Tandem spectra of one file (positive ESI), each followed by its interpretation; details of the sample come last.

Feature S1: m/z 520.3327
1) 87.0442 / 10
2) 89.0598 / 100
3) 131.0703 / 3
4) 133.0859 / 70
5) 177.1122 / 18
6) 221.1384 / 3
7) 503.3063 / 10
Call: C22H46O12, seen as [M+NH4]+. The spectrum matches undecaethylene glycol, C(O)COCCOCCOCCOCCOCCOCCOCCOCCOCCOCCO (MSI level 2). Regioisomers cannot be ruled out by MS2. Eluted at 4.2 min.

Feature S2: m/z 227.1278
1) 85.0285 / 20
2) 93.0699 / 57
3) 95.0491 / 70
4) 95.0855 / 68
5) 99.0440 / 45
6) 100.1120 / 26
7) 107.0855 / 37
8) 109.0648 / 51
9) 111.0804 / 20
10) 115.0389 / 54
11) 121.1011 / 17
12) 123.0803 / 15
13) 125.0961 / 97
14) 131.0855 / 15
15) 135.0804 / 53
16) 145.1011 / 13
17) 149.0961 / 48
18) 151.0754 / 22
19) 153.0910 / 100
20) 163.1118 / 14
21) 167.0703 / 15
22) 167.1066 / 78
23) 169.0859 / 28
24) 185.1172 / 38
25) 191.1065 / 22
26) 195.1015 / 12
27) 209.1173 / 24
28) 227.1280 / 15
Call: Ion formula C12H19O4+; adduct and structure open. (p = 1.00). Eluted at 4.2 min.

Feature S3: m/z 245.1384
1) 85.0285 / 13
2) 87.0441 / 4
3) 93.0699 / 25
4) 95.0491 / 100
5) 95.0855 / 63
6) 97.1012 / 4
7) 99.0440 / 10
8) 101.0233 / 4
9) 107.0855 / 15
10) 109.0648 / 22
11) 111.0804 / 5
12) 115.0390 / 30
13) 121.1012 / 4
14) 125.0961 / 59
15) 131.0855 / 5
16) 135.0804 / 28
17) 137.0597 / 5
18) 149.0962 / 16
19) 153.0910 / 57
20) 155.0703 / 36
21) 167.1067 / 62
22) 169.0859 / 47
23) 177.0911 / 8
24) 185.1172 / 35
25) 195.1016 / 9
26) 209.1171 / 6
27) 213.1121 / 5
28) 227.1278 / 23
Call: C12H21O5+; most likely C12H20O5 as [M+H]+. No structure assigned. (p = 0.85). Eluted at 4.2 min.

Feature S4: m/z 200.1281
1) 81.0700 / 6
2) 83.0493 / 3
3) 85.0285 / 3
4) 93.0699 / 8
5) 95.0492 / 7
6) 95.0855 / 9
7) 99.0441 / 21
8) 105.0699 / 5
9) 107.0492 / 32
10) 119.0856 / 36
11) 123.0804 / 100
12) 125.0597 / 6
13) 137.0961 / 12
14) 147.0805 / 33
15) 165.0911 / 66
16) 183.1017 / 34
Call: Ion formula C10H18NO3+; adduct and structure open. (p = 1.00). Eluted at 4.2 min.

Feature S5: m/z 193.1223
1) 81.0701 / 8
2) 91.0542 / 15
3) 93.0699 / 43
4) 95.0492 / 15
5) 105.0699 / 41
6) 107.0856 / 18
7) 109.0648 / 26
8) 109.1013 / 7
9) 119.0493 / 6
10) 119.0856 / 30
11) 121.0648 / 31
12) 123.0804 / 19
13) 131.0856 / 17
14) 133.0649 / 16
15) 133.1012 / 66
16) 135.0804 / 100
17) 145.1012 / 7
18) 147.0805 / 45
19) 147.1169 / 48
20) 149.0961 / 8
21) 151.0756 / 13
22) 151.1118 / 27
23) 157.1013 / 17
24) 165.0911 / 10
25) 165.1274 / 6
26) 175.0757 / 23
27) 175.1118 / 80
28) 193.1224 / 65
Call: Ion formula C12H17O2+; adduct and structure open. (p = 1.00). Eluted at 4.3 min.

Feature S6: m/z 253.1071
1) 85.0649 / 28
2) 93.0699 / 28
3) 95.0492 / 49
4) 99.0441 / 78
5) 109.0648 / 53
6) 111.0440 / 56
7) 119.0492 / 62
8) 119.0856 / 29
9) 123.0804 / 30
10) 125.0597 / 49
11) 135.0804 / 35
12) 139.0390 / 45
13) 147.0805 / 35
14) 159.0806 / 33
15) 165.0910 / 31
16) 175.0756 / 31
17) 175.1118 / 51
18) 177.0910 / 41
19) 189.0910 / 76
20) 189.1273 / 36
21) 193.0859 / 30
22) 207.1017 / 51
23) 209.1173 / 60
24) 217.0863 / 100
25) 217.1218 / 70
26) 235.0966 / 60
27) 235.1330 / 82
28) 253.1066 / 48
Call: Ion formula C13H17O5+; adduct and structure open. (p = 0.99). Eluted at 4.3 min.

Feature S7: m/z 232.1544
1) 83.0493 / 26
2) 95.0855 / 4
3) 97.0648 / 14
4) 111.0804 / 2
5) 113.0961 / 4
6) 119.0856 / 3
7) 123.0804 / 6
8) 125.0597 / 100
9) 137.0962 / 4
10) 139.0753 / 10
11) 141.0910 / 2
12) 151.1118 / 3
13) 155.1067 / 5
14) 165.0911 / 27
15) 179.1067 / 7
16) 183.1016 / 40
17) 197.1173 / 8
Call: Ion formula C11H22NO4+; adduct and structure open. (p = 1.00). Eluted at 4.3 min.

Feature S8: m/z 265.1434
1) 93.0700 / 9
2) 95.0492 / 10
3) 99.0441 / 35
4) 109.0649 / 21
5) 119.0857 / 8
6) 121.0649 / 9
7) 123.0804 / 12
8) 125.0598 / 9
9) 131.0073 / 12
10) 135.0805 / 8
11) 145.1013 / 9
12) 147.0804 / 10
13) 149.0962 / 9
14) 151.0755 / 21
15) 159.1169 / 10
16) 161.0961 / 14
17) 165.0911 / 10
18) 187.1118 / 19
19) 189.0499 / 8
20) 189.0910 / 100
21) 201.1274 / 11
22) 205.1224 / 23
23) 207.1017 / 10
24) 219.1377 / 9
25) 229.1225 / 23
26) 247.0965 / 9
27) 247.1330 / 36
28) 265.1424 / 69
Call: Ion formula C15H21O4+; adduct and structure open. (p = 1.00). Eluted at 4.3 min.

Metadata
Source given for the study: environmental samples
Mass spectrometer: Q Exactive
Study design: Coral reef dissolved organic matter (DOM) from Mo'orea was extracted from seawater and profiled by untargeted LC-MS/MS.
Method: Q Exactive LC-MS/MS, PPL extract
Material: seawater DOM (PPL extract)
Setting: coral reef, Mo'orea
Study: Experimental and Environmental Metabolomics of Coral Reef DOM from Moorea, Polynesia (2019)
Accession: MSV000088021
